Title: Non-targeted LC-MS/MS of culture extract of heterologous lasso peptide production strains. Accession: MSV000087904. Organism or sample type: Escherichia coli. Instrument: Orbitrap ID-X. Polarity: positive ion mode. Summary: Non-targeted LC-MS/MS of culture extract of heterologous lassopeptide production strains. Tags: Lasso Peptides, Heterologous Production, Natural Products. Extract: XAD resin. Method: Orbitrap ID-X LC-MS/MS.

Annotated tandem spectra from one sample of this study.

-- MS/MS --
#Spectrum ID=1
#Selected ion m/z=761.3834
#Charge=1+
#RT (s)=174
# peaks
115.0862:61 C5H11N2O+ / 198.1234:67 C9H16N3O2+ / 216.0981:49 C8H14N3O4+ / 217.0821:49 C8H13N2O5+ / 226.1184:393 C10H16N3O3+ /
233.1282:168 C13H17N2O2+ / 234.1083:57 C8H16N3O5+ / 261.1234:75 C14H17N2O3+ / 313.1506:57 / 314.1345:82 /
331.1612:999 / 494.2252:39 / 591.2777:346 / 761.3858:62 C35H53N8O11+ (precursor)
Result: C35H53N8O11+; most likely C35H52N8O11 as [M+H]+. No structure assigned.

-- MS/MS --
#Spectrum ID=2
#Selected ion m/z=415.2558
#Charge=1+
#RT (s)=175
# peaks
70.0651:999 C4H8N+ / 72.0808:255 C4H10N+ / 74.0600:68 C3H8NO+ / 84.0443:59 C4H6NO+ / 84.0808:88 C5H10N+ /
86.0964:204 C5H12N+ / 98.0964:102 C6H12N+ / 110.0713:54 C5H8N3+ / 116.0705:54 C5H10NO2+ / 127.0866:167 C6H11N2O+ /
129.1022:97 C6H13N2O+ / 141.1386:48 C8H17N2+ / 155.0815:69 C7H11N2O2+ / 155.1179:271 C8H15N2O+ / 169.1336:854 C9H17N2O+ /
173.1288:60 C8H17N2O2+ / 181.1340:58 C10H17N2O+ / 197.1285:856 C10H17N2O2+ / 201.1233:63 C9H17N2O3+ / 215.1392:103 C10H19N2O3+ /
219.1342:121 C9H19N2O4+ / 229.1550:107 C11H21N2O3+
Result: C19H35N4O6+; most likely C19H34N4O6 as [M+H]+. No structure assigned.

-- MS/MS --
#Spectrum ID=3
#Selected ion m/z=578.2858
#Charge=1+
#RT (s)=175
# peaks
74.0600:82 C3H8NO+ / 120.0478:94 C4H10NOS+ / 148.0426:48 C5H10NO2S+ / 155.0814:47 C7H11N2O2+ / 175.1080:42 C7H15N2O3+ /
181.0974:71 C9H13N2O2+ / 185.0921:121 C8H13N2O3+ / 203.1028:61 C8H15N2O4+ / 229.1550:999 C11H21N2O3+ / 245.0957:81 /
259.0748:75 / 267.1342:97 C13H19N2O4+ / 268.1296:124 C12H18N3O4+ / 288.1019:68 / 294.1818:45 C15H24N3O3+ /
312.1925:198 C15H26N3O4+ / 332.1277:183 C13H22N3O5S+ / 350.1381:363 C13H24N3O6S+ / 358.1795:168 C16H28N3O4S+ / 376.1907:447 C16H30N3O5S+ /
514.2858:100 C23H40N5O8+ loss of CH4OS / 578.2854:71 C24H44N5O9S+ (precursor)
Result: C24H44N5O9S+; most likely C24H43N5O9S as [M+H]+. No structure assigned. Class: Polypeptides.

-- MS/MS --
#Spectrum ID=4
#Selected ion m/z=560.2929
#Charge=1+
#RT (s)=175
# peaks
86.0963:103 C5H12N+ / 203.1028:177 C8H15N2O4+ / 217.1185:999 C9H17N2O4+ / 231.0977:293 C9H15N2O5+ / 330.2027:44 C15H28N3O5+ /
344.1816:34
Result: C24H42N5O10+; most likely C24H41N5O10 as [M+H]+. No structure assigned. Class: Polypeptides.
Possible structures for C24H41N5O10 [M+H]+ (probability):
12% CCC(C)C(NC(=O)C(CCC(=O)O)NC(=O)C(N)C(C)O)C(=O)N1CCCC1C(=O)NC(C(=O)O)C(C)O (in silico)
7% CC(C)CC(NC(=O)C(CCC(=O)O)NC(=O)C(N)C(C)O)C(=O)N1CCCC1C(=O)NC(C(=O)O)C(C)O (in silico)
81% not listed

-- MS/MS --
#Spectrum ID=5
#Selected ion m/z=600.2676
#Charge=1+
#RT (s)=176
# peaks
86.0961:31 / 166.0834:30 / 215.1389:85 C10H19N2O3+ / 251.1364:68 C11H20N2NaO3+ / 282.1062:38 /
282.1426:60 C11H21N3NaO4+ / 308.1213:32 / 308.1583:127 C13H23N3NaO4+ / 326.1322:36 / 334.1732:43 /
335.1321:61 / 361.1468:32 / 379.1588:334 / 423.1849:459 / 448.2175:32 /
487.1824:56 C18H32N4NaO8S+ / 492.2415:305 C21H35N5NaO7+ / 494.2194:42 / 536.2676:999 C23H39N5NaO8+ loss of CH4OS / 600.2663:417 C24H43N5NaO9S+ (precursor)
Result: C24H43N5NaO9S+; most likely C24H43N5O9S as [M+Na]+. No structure assigned. Class: Polypeptides. Another ion of the same compound would help confirm this.

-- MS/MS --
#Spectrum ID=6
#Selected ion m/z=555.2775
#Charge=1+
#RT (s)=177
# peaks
86.0964:65 C5H12N+ / 110.0712:39 / 116.0706:46 C5H10NO2+ / 167.0815:100 C8H11N2O2+ / 184.1081:149 C8H14N3O2+ /
195.0764:55 C9H11N2O3+ / 196.0605:54 C9H10NO4+ / 199.1079:51 C9H15N2O3+ / 201.1235:117 C9H17N2O3+ / 212.1030:999 C9H14N3O3+ /
213.0870:99 C9H13N2O4+ / 227.1028:99 C10H15N2O4+ / 230.1138:73 C9H16N3O4+ / 310.1397:65 C14H20N3O5+ / 327.1660:662
Result: C24H39N6O9+; most likely C24H38N6O9 as [M+H]+. No structure assigned. Class: Polypeptides.
Possible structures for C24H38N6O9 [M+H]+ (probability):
7% CCC(C)C(NC(=O)C(N)CC(=O)O)C(=O)N1CCCC1C(=O)NC(CC(N)=O)C(=O)N1CCCC1C(=O)O (in silico)
3% CC(C)CC(NC(=O)C(N)CC(=O)O)C(=O)N1CCCC1C(=O)NC(CC(N)=O)C(=O)N1CCCC1C(=O)O (in silico)
90% not listed

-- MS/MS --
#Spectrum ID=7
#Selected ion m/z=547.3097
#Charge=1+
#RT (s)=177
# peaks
72.0807:94 C4H10N+ / 84.0443:98 C4H6NO+ / 84.0807:119 C5H10N+ / 86.0963:799 C5H12N+ / 105.0661:46 C3H9N2O2+ /
110.0713:93 C5H8N3+ / 120.0810:46 C8H10N+ / 122.0716:42 C6H8N3+ / 129.1022:111 C6H13N2O+ / 130.0499:192 C5H8NO3+ /
147.0764:486 C5H11N2O3+ / 173.1285:897 C8H17N2O2+ / 199.0712:71 C8H11N2O4+ / 201.1234:502 C9H17N2O3+ / 216.0974:72 C8H14N3O4+ /
217.0821:220 C8H13N2O5+ / 234.1087:999 C8H16N3O5+ / 269.1858:44 C14H25N2O3+ / 314.2079:124 C15H28N3O4+ / 329.1815:51 /
347.1928:171 C14H27N4O6+ / 401.2395:67 C18H33N4O6+
Result: C23H43N6O9+; most likely C23H42N6O9 as [M+H]+. No structure assigned.

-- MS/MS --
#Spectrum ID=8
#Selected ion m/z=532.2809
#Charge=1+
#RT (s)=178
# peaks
72.0806:323 C4H10N+ / 84.0443:105 C4H6NO+ / 84.0806:179 C5H10N+ / 86.0962:382 C5H12N+ / 110.0711:121 C5H8N3+ /
127.0865:232 C6H11N2O+ / 129.1021:136 C6H13N2O+ / 155.0815:222 C7H11N2O2+ / 166.0534:468 C5H12NO3S+ / 169.1337:999 C9H17N2O+ /
197.1287:229 C10H17N2O2+ / 201.1237:112 C9H17N2O3+ / 226.1557:124 C11H20N3O2+ / 254.1501:134 C12H20N3O3+ / 265.1226:242 /
268.1665:114 C13H22N3O3+ / 298.1779:93 / 339.2406:224 / 362.1758:716 / 367.2355:164 /
419.1979:161 / 532.2827:180 C23H42N5O7S+ (precursor)
Result: C23H42N5O7S+; most likely C23H41N5O7S as [M+H]+. No structure assigned. Class: Polypeptides.
